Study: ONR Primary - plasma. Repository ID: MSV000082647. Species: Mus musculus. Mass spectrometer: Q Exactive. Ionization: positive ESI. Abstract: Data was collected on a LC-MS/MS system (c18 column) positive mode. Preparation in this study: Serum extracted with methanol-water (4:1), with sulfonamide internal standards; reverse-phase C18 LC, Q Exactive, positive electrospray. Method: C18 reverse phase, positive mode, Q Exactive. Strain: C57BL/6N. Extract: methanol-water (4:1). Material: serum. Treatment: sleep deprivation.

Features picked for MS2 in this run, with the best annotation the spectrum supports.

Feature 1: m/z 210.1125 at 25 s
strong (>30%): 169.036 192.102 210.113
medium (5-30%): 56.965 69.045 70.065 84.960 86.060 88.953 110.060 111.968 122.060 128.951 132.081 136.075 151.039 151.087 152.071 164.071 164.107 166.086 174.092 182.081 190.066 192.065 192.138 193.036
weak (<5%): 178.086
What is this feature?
The ion is C11H16NO3+.
Peaks:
70.065 C4H8N+ (C7H8O3 lost)
86.060 C4H8NO+ (C7H8O2 lost)
110.060 C6H8NO+ (C5H8O2 lost)
122.060 C7H8NO+ (C4H8O2 lost)
132.081 C9H10N+ (C2H6O3 lost)
136.075 C8H10NO+ (C3H6O2 lost)
151.039 C8H7O3+ (C3H9N lost)
152.071 C8H10NO2+ (C3H6O lost)
164.071 C9H10NO2+ (C2H6O lost)
164.107 C10H14NO+ (CH2O2 lost)
166.086 C9H12NO2+ (C2H4O lost)
174.092 C11H12NO+ (2 H2O lost)
178.086 C10H12NO2+ (CH4O lost)
182.081 C9H12NO3+ (C2H4 lost)
192.102 C11H14NO2+ (H2O lost)
210.113 precursor

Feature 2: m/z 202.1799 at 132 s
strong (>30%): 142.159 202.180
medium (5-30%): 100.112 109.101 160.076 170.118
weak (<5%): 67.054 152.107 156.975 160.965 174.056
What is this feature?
Ion C11H24NO2+, likely [M+H]+ of C11H23NO2; structure open. Class: Carboxylic acids and derivatives.
Peaks:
67.054 C5H7+ (C6H17NO2 lost)
100.112 C6H14N+ (C5H10O2 lost)
109.101 C8H13+ (C3H11NO2 lost)
142.159 C9H20N+ (C2H4O2 lost)
202.180 precursor

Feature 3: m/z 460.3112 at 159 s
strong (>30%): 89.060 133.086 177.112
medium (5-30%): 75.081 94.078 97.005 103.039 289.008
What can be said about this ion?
Ion C20H46NO10+, likely [M+NH4]+ of C20H42O10; structure open. Class: Organooxygen compounds.
Candidates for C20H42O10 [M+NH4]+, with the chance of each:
OCCOCCOCCOCCOCCCCOCCOCCOCCOCCO 0.48
PEG-10EO, CCOCCOCCOCCOCCOCCOCCOCCOCCOCCO 0.08
none of these 0.44
Peaks:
75.081 C4H11O+
89.060 C4H9O2+
103.039 C4H7O3+
133.086 C6H13O3+
177.112 C8H17O4+

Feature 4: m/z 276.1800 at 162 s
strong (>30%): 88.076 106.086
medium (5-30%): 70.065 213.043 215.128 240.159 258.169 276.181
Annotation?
Ion C13H26NO5+, likely [M+H]+ of C13H25NO5; structure open.
Candidates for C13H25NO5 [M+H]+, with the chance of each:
O=C(O)CCCCCCCC(=O)OCCNCCO (in silico) 0.19
O=C(O)CCCCCCCC(=O)N(CCO)CCO (in silico) 0.05
none of these 0.76
Peaks:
70.065 C4H8N+
88.076 C4H10NO+ (C9H16O4 lost)
106.086 C4H12NO2+ (C9H14O3 lost)
215.128 C11H19O4+ (C2H7NO lost)
240.159 C13H22NO3+ (2 H2O lost)
258.169 C13H24NO4+ (H2O lost)
276.181 precursor

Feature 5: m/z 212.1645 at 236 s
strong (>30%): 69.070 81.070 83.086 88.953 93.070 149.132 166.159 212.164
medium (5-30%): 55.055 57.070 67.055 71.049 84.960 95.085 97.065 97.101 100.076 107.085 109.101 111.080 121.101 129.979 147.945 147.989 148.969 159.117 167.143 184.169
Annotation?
The ion is C12H22NO2+.
Peaks:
55.055 C4H7+ (C8H15NO2 lost)
57.070 C4H9+ (C8H13NO2 lost)
67.055 C5H7+ (C7H15NO2 lost)
69.070 C5H9+ (C7H13NO2 lost)
71.049 C4H7O+ (C8H15NO lost)
81.070 C6H9+ (C6H13NO2 lost)
83.086 C6H11+ (C6H11NO2 lost)
93.070 C7H9+ (C5H13NO2 lost)
95.085 C7H11+ (C5H11NO2 lost)
97.065 C6H9O+ (C6H13NO lost)
97.101 C7H13+ (C5H9NO2 lost)
100.076 C5H10NO+ (C7H12O lost)
107.085 C8H11+ (C4H11NO2 lost)
109.101 C8H13+ (C4H9NO2 lost)
111.080 C7H11O+ (C5H11NO lost)
121.101 C9H13+ (C3H9NO2 lost)
149.132 C11H17+ (CH5NO2 lost)
159.117 C12H15+ (2 H2O + NH3 lost)
166.159 C11H20N+ (CH2O2 lost)
167.143 C11H19O+ (CH3NO lost)
184.169 C11H22NO+ (CO lost)
212.164 precursor

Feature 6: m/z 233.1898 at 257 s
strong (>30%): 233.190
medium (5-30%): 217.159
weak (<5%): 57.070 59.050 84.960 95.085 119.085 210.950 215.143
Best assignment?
The ion is C16H25O+.
Peaks:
57.070 C4H9+ (C12H16O lost)
59.050 C3H7O+ (C13H18 lost)
95.085 C7H11+ (C9H14O lost)
119.085 C9H11+ (C7H14O lost)
217.159 C15H21O+ (CH4 lost)
233.190 precursor

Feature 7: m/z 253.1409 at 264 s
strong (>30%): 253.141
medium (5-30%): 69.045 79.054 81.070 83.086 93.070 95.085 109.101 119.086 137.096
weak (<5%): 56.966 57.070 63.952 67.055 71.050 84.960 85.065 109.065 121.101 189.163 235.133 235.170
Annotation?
The ion is C12H22NaO4+. Another ion of the same compound would help confirm this.
Peaks:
57.070 C4H9+ (C8H13NaO4 lost)
67.055 C5H7+ (C7H15NaO4 lost)
71.050 C4H7O+ (C8H15NaO3 lost)
79.054 C6H7+ (C6H15NaO4 lost)
81.070 C6H9+ (C6H13NaO4 lost)
83.086 C6H11+ (C6H11NaO4 lost)
85.065 C5H9O+ (C7H13NaO3 lost)
93.070 C7H9+ (C5H13NaO4 lost)
95.085 C7H11+ (C5H11NaO4 lost)
109.065 C7H9O+ (C5H13NaO3 lost)
109.101 C8H13+ (C4H9NaO4 lost)
119.086 C9H11+ (C3H11NaO4 lost)
121.101 C9H13+ (C3H9NaO4 lost)
137.096 C9H13O+ (C3H9NaO3 lost)
253.141 precursor

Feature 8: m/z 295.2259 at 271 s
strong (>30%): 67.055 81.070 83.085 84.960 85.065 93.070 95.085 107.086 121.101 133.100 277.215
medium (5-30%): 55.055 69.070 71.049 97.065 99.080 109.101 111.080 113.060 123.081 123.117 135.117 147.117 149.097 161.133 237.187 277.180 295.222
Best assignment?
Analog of FA 18:4; mass difference +18.0106, +H2O. That gives C18H31O3+. The link is tentative.
Peaks:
55.055 C4H7+
67.055 C5H7+
69.070 C5H9+
81.070 C6H9+
83.085 C6H11+
85.065 C5H9O+
93.070 C7H9+
95.085 C7H11+
97.065 C6H9O+ (C12H22O2 lost)
99.080 C6H11O+ (C12H20O2 lost)
107.086 C8H11+ (C10H20O3 lost)
109.101 C8H13+ (C10H18O3 lost)
111.080 C7H11O+ (C11H20O2 lost)
113.060 C6H9O2+ (C12H22O lost)
121.101 C9H13+ (C9H18O3 lost)
123.081 C8H11O+ (C10H20O2 lost)
123.117 C9H15+ (C9H16O3 lost)
135.117 C10H15+ (C8H16O3 lost)
147.117 C11H15+ (C7H16O3 lost)
149.097 C10H13O+ (C8H18O2 lost)
161.133 C12H17+ (C6H14O3 lost)
277.215 C18H29O2+ (H2O lost)

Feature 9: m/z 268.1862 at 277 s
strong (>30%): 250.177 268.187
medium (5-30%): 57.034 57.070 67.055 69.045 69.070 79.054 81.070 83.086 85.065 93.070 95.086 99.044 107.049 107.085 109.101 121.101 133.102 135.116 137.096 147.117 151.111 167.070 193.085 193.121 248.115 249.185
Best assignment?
Level 4: C10H25N3O5 | [M+H]+.
Peaks:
57.034 C3H5O+
57.070 C4H9+
67.055 C5H7+
69.045 C3H5N2+ (C7H21NO5 lost)
69.070 C5H9+ (C5H17N3O5 lost)
79.054 C6H7+ (C4H19N3O5 lost)
81.070 C6H9+ (C4H17N3O5 lost)
83.086 C6H11+ (C4H15N3O5 lost)
85.065 C5H9O+ (C5H17N3O4 lost)
93.070 C7H9+ (C3H17N3O5 lost)
95.086 C7H11+ (C3H15N3O5 lost)
99.044 C5H7O2+ (C5H19N3O3 lost)
107.049 C7H7O+ (C3H19N3O4 lost)
107.085 C8H11+ (C2H15N3O5 lost)
109.101 C8H13+ (C2H13N3O5 lost)
121.101 C9H13+ (CH13N3O5 lost)
137.096 C9H13O+ (CH13N3O4 lost)
250.177 C10H24N3O4+ (H2O lost)
268.187 precursor

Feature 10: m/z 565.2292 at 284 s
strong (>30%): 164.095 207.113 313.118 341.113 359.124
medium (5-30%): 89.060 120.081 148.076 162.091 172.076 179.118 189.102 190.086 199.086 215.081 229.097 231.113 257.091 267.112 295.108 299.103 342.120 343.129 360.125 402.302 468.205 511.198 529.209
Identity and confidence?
Level 4: C32H31F3N2O4 | [M+H]+.
Peaks:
148.076 C9H10NO+
162.091 C10H12NO+
172.076 C11H10NO+
179.118 C10H15N2O+
190.086 C11H12NO2+
199.086 C12H11N2O+
215.081 C12H11N2O2+
229.097 C13H13N2O2+
257.091 C14H13N2O3+
267.112 C16H15N2O2+
295.108 C17H15N2O3+
299.103 C16H15N2O4+
313.118 C17H17N2O4+
343.129 C24H17F2+
511.198 C32H26F3N2O+ (3 H2O lost)
529.209 C32H28F3N2O2+ (2 H2O lost)

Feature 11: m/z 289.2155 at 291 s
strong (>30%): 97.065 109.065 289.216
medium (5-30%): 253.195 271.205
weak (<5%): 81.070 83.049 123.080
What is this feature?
C19H28O2, seen as [M+H]+. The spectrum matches Testosterone, CC12CCC(=O)C=C1CCC1C2CCC2(C)C(O)CCC12 (MSI level 2).
Peaks:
81.070 C6H9+
83.049 C5H7O+
97.065 C6H9O+ (C13H20O lost)
109.065 C7H9O+ (C12H20O lost)
123.080 C8H11O+ (C11H18O lost)
253.195 C19H25+ (2 H2O lost)
271.205 C19H27O+ (H2O lost)
289.216 precursor

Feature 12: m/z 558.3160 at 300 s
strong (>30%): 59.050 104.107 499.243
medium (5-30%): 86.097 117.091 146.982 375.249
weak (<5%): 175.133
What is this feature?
Ion C26H50NNaO8P+, likely [M+Na]+ of C26H50NO8P; structure open. Class: Glycerophospholipids.
Peaks:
59.050 C3H7O+
86.097 C5H12N+
104.107 C5H14NO+
117.091 C6H13O2+
146.982 C2H5NaO4P+
175.133 C9H19O3+
499.243 C23H41NaO8P+ (C3H9N lost)

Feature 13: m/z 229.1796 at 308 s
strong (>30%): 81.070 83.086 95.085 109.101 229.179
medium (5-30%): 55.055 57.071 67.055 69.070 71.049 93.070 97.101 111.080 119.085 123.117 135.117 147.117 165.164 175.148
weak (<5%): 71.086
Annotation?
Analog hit: FA 18:2;O | [M+H]+ | delta -68.0626 | -C5H8. Formula C13H24O3, [M+H]+. The link is tentative.
Peaks:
55.055 C4H7+ (C9H18O3 lost)
57.071 C4H9+ (C9H16O3 lost)
67.055 C5H7+ (C8H18O3 lost)
69.070 C5H9+ (C8H16O3 lost)
71.049 C4H7O+ (C9H18O2 lost)
71.086 C5H11+ (C8H14O3 lost)
81.070 C6H9+ (C7H16O3 lost)
83.086 C6H11+ (C7H14O3 lost)
93.070 C7H9+ (C6H16O3 lost)
95.085 C7H11+ (C6H14O3 lost)
97.101 C7H13+ (C6H12O3 lost)
109.101 C8H13+ (C5H12O3 lost)
111.080 C7H11O+ (C6H14O2 lost)
119.085 C9H11+ (C4H14O3 lost)
123.117 C9H15+ (C4H10O3 lost)
135.117 C10H15+ (C3H10O3 lost)
147.117 C11H15+ (C2H10O3 lost)
175.148 C13H19+ (3 H2O lost)
229.179 precursor

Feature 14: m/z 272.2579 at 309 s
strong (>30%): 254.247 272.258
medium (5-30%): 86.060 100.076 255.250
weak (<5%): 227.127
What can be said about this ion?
Ion C16H34NO2+, likely [M+H]+ of C16H33NO2; structure open.
Candidates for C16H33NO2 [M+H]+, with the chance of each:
CCCCCCCCCCCCN1CCOC(O)C1 (in silico) 0.11
none of these 0.89
Peaks:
86.060 C4H8NO+ (C12H26O lost)
100.076 C5H10NO+ (C11H24O lost)
254.247 C16H32NO+ (H2O lost)
272.258 precursor

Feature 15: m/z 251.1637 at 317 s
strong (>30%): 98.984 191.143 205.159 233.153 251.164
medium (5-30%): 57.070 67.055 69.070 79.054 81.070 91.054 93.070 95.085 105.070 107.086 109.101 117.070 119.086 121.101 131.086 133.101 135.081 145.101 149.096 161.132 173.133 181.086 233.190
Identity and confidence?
The ion is C15H23O3+.
Peaks:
57.070 C4H9+ (C11H14O3 lost)
67.055 C5H7+ (C10H16O3 lost)
69.070 C5H9+ (C10H14O3 lost)
79.054 C6H7+ (C9H16O3 lost)
81.070 C6H9+ (C9H14O3 lost)
91.054 C7H7+ (C8H16O3 lost)
93.070 C7H9+ (C8H14O3 lost)
95.085 C7H11+ (C8H12O3 lost)
105.070 C8H9+ (C7H14O3 lost)
107.086 C8H11+ (C7H12O3 lost)
109.101 C8H13+ (C7H10O3 lost)
117.070 C9H9+ (C6H14O3 lost)
119.086 C9H11+ (C6H12O3 lost)
121.101 C9H13+ (C6H10O3 lost)
131.086 C10H11+ (C5H12O3 lost)
133.101 C10H13+ (C5H10O3 lost)
135.081 C9H11O+ (C6H12O2 lost)
145.101 C11H13+ (C4H10O3 lost)
149.096 C10H13O+ (C5H10O2 lost)
161.132 C12H17+ (C3H6O3 lost)
173.133 C13H17+ (C2H6O3 lost)
181.086 C10H13O3+ (C5H10 lost)
191.143 C13H19O+ (C2H4O2 lost)
205.159 C14H21O+ (CH2O2 lost)
233.153 C15H21O2+ (H2O lost)
251.164 precursor

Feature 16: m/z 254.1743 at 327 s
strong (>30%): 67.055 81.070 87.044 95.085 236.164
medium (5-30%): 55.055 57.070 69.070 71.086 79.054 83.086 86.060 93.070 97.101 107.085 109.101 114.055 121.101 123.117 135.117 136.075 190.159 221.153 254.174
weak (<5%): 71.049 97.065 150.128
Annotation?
Best ion formula, uncertain: C14H24NO3+.
Peaks:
55.055 C4H7+ (C10H17NO3 lost)
57.070 C4H9+ (C10H15NO3 lost)
67.055 C5H7+ (C9H17NO3 lost)
69.070 C5H9+ (C9H15NO3 lost)
71.049 C4H7O+ (C10H17NO2 lost)
71.086 C5H11+ (C9H13NO3 lost)
79.054 C6H7+ (C8H17NO3 lost)
81.070 C6H9+ (C8H15NO3 lost)
83.086 C6H11+ (C8H13NO3 lost)
86.060 C4H8NO+ (C10H16O2 lost)
87.044 C4H7O2+ (C10H17NO lost)
93.070 C7H9+ (C7H15NO3 lost)
95.085 C7H11+ (C7H13NO3 lost)
97.065 C6H9O+ (C8H15NO2 lost)
97.101 C7H13+ (C7H11NO3 lost)
107.085 C8H11+ (C6H13NO3 lost)
109.101 C8H13+ (C6H11NO3 lost)
114.055 C5H8NO2+ (C9H16O lost)
121.101 C9H13+ (C5H11NO3 lost)
123.117 C9H15+ (C5H9NO3 lost)
135.117 C10H15+ (C4H9NO3 lost)
136.075 C8H10NO+ (C6H14O2 lost)
150.128 C10H16N+ (C4H8O3 lost)
190.159 C13H20N+ (CH2O2 + H2O lost)
236.164 C14H22NO2+ (H2O lost)
254.174 precursor

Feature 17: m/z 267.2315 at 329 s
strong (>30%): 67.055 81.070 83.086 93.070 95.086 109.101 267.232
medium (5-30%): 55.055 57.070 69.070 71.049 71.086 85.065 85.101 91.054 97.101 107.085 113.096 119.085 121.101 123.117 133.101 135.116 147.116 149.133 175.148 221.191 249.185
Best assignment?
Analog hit: FA 18:1 | [M+H]+ | delta -16.0313 | -CH4. Ion C17H31O2+, neutral C17H30O2. The scaffold is a hypothesis.
Peaks:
55.055 C4H7+
57.070 C4H9+
67.055 C5H7+
69.070 C5H9+ (C12H22O2 lost)
71.049 C4H7O+ (C13H24O lost)
71.086 C5H11+ (C12H20O2 lost)
81.070 C6H9+ (C11H22O2 lost)
83.086 C6H11+ (C11H20O2 lost)
85.065 C5H9O+ (C12H22O lost)
85.101 C6H13+ (C11H18O2 lost)
91.054 C7H7+ (C10H24O2 lost)
93.070 C7H9+ (C10H22O2 lost)
95.086 C7H11+ (C10H20O2 lost)
97.101 C7H13+ (C10H18O2 lost)
107.085 C8H11+ (C9H20O2 lost)
109.101 C8H13+ (C9H18O2 lost)
113.096 C7H13O+ (C10H18O lost)
119.085 C9H11+ (C8H20O2 lost)
121.101 C9H13+ (C8H18O2 lost)
123.117 C9H15+ (C8H16O2 lost)
133.101 C10H13+ (C7H18O2 lost)
135.116 C10H15+ (C7H16O2 lost)
149.133 C11H17+ (C6H14O2 lost)
267.232 precursor

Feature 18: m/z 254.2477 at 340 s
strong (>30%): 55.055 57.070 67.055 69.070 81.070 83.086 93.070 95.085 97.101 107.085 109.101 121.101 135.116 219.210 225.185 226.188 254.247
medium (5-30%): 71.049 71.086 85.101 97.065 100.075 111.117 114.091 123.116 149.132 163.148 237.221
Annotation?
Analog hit: FA 18:1 amide | [M+H]+ | delta -28.0313 | -C2H4. That gives C16H31NO ([M+H]+). Most simply C2H4 fewer (chain two carbons shorter), position undetermined. The link is tentative.
Peaks:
55.055 C4H7+ (C12H25NO lost)
57.070 C4H9+ (C12H23NO lost)
67.055 C5H7+ (C11H25NO lost)
69.070 C5H9+ (C11H23NO lost)
71.049 C4H7O+ (C12H25N lost)
71.086 C5H11+ (C11H21NO lost)
81.070 C6H9+ (C10H23NO lost)
83.086 C6H11+ (C10H21NO lost)
85.101 C6H13+ (C10H19NO lost)
93.070 C7H9+ (C9H23NO lost)
95.085 C7H11+ (C9H21NO lost)
97.065 C6H9O+ (C10H23N lost)
97.101 C7H13+ (C9H19NO lost)
100.075 C5H10NO+ (C11H22 lost)
107.085 C8H11+ (C8H21NO lost)
109.101 C8H13+ (C8H19NO lost)
111.117 C8H15+ (C8H17NO lost)
114.091 C6H12NO+ (C10H20 lost)
121.101 C9H13+ (C7H19NO lost)
123.116 C9H15+ (C7H17NO lost)
135.116 C10H15+ (C6H17NO lost)
219.210 C16H27+ (H2O + NH3 lost)
237.221 C16H29O+ (NH3 lost)
254.247 precursor

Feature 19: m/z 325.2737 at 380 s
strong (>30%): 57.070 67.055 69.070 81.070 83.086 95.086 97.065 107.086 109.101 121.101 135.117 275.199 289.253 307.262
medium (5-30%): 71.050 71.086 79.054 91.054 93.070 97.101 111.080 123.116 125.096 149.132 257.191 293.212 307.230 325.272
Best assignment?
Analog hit: FA 18:1 | [M+H]+ | delta +42.0106 | +C2H2O. Formula C20H36O3, [M+H]+. The scaffold is a hypothesis.
Peaks:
57.070 C4H9+
67.055 C5H7+
69.070 C5H9+
71.050 C4H7O+
71.086 C5H11+
79.054 C6H7+
81.070 C6H9+
83.086 C6H11+
91.054 C7H7+
93.070 C7H9+
95.086 C7H11+
97.065 C6H9O+
97.101 C7H13+
107.086 C8H11+
109.101 C8H13+
111.080 C7H11O+
121.101 C9H13+
123.116 C9H15+
125.096 C8H13O+
135.117 C10H15+ (C10H22O3 lost)
149.132 C11H17+ (C9H20O3 lost)
289.253 C20H33O+ (2 H2O lost)
307.262 C20H35O2+ (H2O lost)
325.272 precursor

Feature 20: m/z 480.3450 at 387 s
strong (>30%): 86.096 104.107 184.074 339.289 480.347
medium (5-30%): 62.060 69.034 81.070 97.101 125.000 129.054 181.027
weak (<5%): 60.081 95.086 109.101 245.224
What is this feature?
Ion C24H51NO6P+, likely [M+H]+ of C24H50NO6P; structure open. Class: Glycerophospholipids.
Peaks:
60.081 C3H10N+
62.060 C2H8NO+
69.034 C4H5O+
81.070 C6H9+
86.096 C5H12N+
95.086 C7H11+
97.101 C7H13+
104.107 C5H14NO+
109.101 C8H13+
125.000 C2H6O4P+
129.054 C6H9O3+
181.027 C5H10O5P+
184.074 C5H15NO4P+
339.289 C21H39O3+ (C3H12NO3P lost)
480.347 precursor

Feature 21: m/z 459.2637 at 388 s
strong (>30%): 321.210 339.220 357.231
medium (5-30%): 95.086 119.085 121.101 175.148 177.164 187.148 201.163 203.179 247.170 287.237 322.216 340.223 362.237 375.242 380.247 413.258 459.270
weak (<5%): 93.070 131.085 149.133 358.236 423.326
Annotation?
Ion C29H35N2O3+; neutral C29H34N2O3, RDBE 14; structure open.
Peaks:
93.070 C7H9+
95.086 C7H11+
119.085 C9H11+
121.101 C9H13+
131.085 C10H11+
149.133 C11H17+
175.148 C13H19+
177.164 C13H21+
187.148 C14H19+
201.163 C15H21+
203.179 C15H23+
247.170 C16H23O2+
321.210 C22H27NO+•
339.220 C22H29NO2+•
357.231 C25H29N2+ (C4H6O3 lost)
375.242 C25H31N2O+ (C4H4O2 lost)
380.247 C24H32N2O2+•
413.258 C28H33N2O+ (CH2O2 lost)
459.270 precursor

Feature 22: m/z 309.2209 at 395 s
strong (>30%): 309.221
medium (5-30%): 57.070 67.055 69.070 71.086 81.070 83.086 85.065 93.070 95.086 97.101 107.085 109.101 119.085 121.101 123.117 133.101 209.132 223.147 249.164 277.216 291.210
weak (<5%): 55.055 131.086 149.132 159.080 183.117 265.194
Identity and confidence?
Best ion formula, uncertain: C22H29O+.
Peaks:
55.055 C4H7+
57.070 C4H9+
67.055 C5H7+
69.070 C5H9+
71.086 C5H11+
81.070 C6H9+
83.086 C6H11+
85.065 C5H9O+
93.070 C7H9+
95.086 C7H11+
97.101 C7H13+
107.085 C8H11+
109.101 C8H13+
119.085 C9H11+ (C13H18O lost)
121.101 C9H13+ (C13H16O lost)
123.117 C9H15+ (C13H14O lost)
131.086 C10H11+ (C12H18O lost)
133.101 C10H13+ (C12H16O lost)
149.132 C11H17+ (C11H12O lost)
159.080 C11H11O+ (C11H18 lost)
183.117 C14H15+ (C8H14O lost)
209.132 C16H17+ (C6H12O lost)
223.147 C17H19+ (C5H10O lost)
249.164 C19H21+ (C3H8O lost)
265.194 C20H25+ (C2H4O lost)
291.210 C22H27+ (H2O lost)
309.221 precursor
